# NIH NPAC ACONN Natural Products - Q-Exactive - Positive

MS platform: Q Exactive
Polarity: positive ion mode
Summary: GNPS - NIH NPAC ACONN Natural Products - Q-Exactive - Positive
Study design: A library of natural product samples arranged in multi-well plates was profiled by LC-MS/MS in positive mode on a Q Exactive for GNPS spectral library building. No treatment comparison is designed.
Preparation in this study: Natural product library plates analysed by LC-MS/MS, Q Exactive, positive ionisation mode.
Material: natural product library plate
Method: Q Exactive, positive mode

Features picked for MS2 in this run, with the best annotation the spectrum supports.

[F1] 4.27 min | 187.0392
84.9599	5
115.0542	91	C9H7+ loss of C2O3
131.0491	103	C9H7O+ loss of C2O2
143.0492	120	C10H7O+ loss of CO2
159.0438	17	C10H7O2+ loss of CO
187.0389	999	precursor
ID: Ion formula C11H7O3+; adduct and structure open. Class: Coumarins and derivatives. Confidence 1.00.

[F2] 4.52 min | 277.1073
57.0704	63	C4H9+
59.0496	49	C3H7O+
85.0649	101	C5H9O+
133.0284	53	C8H5O2+
193.0495	999	C10H9O4+ loss of C5H8O
277.1070	236	precursor
ID: Likely formula C15H16O5 ([M+H]+, ion C15H17O5+). Confidence 0.97.
Structure candidates for C15H16O5 [M+H]+, most likely first: 7-(2-hydroxy-3-methylbut-3-enoxy)-6-methoxychromen-2-one, C=C(C)C(O)COc1cc2oc(=O)ccc2cc1OC: 7%; 7-[(3,3-dimethyloxiran-2-yl)methoxy]-6-methoxychromen-2-one, COc1cc2ccc(=O)oc2cc1OCC1OC1(C)C: 4%; other: 89%

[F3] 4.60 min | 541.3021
72.0812	298	C4H10N+
120.0808	999	C8H10N+
132.1021	330	C6H14NO2+
136.0757	622	C8H10NO+
219.1491	61	C13H19N2O+
235.1444	340	C13H19N2O2+
263.1396	172	C14H19N2O3+
279.1706	466	C15H23N2O3+
283.1447	99	C17H19N2O2+
311.1373	63
ID: Likely formula C29H40N4O6 ([M+H]+, ion C29H41N4O6+). Confidence 1.00.
Structure candidates for C29H40N4O6 [M+H]+, most likely first: CC(C)CC(NC(=O)C(Cc1ccccc1)NC(=O)C(Cc1ccc(O)cc1)NC(=O)C(N)C(C)C)C(=O)O (in silico): 17%; other: 83%

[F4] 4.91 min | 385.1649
136.0523	108	C8H8O2+•
151.0755	999	C9H11O2+
163.0752	178	C10H11O2+
177.0910	254	C11H13O2+
189.0908	137	C12H13O2+
201.0905	170	C13H13O2+
205.0858	167	C12H13O3+
217.0861	633	C13H13O3+
293.1176	144	C19H17O3+ loss of C3H8O3
298.1188	113
308.1407	463	C20H20O3+•
311.1273	165	C19H19O4+ loss of C3H6O2
324.1340	105
325.1426	107	C20H21O4+ loss of C2H4O2
337.1435	247	C21H21O4+ loss of CH4O2
339.1582	383	C21H23O4+ loss of CH2O2
367.1556	207
385.1647	223	precursor
ID: Ion formula C22H25O6+; adduct and structure open. Confidence 0.99.

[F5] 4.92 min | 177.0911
91.0542	36	C7H7+ loss of C4H6O2
115.0542	27	C9H7+ loss of C2H6O2
117.0698	98	C9H9+ loss of C2H4O2
121.0647	207	C8H9O+ loss of C3H4O
131.0491	31	C9H7O+ loss of C2H6O
145.0648	52	C10H9O+ loss of CH4O
146.0726	486	C10H10O+•
147.0804	61	C10H11O+ loss of CH2O
149.0960	31	C10H13O+ loss of CO
162.0675	86	C10H10O2+•
177.0909	999	precursor
ID: Ion formula C11H13O2+; adduct and structure open. Confidence 1.00. Co-elutes with F4, which gives this ion as a fragment: possibly formed in the source.

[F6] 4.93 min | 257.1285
95.0558	39
184.1119	99	C13H14N+ loss of C2H3NO2
186.1160	41
197.0832	72	C13H11NO+•
200.0935	97	C12H12N2O+•
201.1382	120	C13H17N2+ loss of C2O2
212.1079	197	C14H14NO+ loss of CH3NO
213.0659	64	C12H9N2O2+ loss of C3H8
214.1090	54
227.0809	56	C13H11N2O2+ loss of C2H6
228.0888	340	C13H12N2O2+•
229.0976	327	C13H13N2O2+ loss of C2H4
229.1333	627	C14H17N2O+ loss of CO
239.1168	64	C15H15N2O+ loss of H2O
240.1015	38	C15H14NO2+ loss of NH3
241.0965	67	C14H13N2O2+ loss of CH4
242.1049	401	C14H14N2O2+•
257.1284	999	precursor
ID: Ion formula C15H17N2O2+; adduct and structure open. Confidence 1.00.

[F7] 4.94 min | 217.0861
131.0491	14	C9H7O+ loss of C4H6O2
145.0647	37	C10H9O+ loss of C3H4O2
146.0726	52	C10H10O+•
158.0726	12
173.0598	53	C11H9O2+ loss of C2H4O
174.0675	181	C11H10O2+•
189.0909	253	C12H13O2+ loss of CO
202.0259	22
202.0623	23
217.0860	999	precursor
ID: Ion formula C13H13O3+; adduct and structure open. Confidence 1.00. Co-elutes with F4, which gives this ion as a fragment: possibly formed in the source.

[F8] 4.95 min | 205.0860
145.0648	30	C10H9O+ loss of C2H4O2
147.0441	18
159.0447	20
173.0599	17
174.0675	257	C11H10O2+•
175.0388	54	C10H7O3+ loss of C2H6
177.0905	33	C11H13O2+ loss of CO
190.0624	515	C11H10O3+•
205.0860	999	precursor
ID: Ion formula C12H13O3+; adduct and structure open. Class: Naphthalenes. Confidence 1.00. May be an in-source fragment of F4.
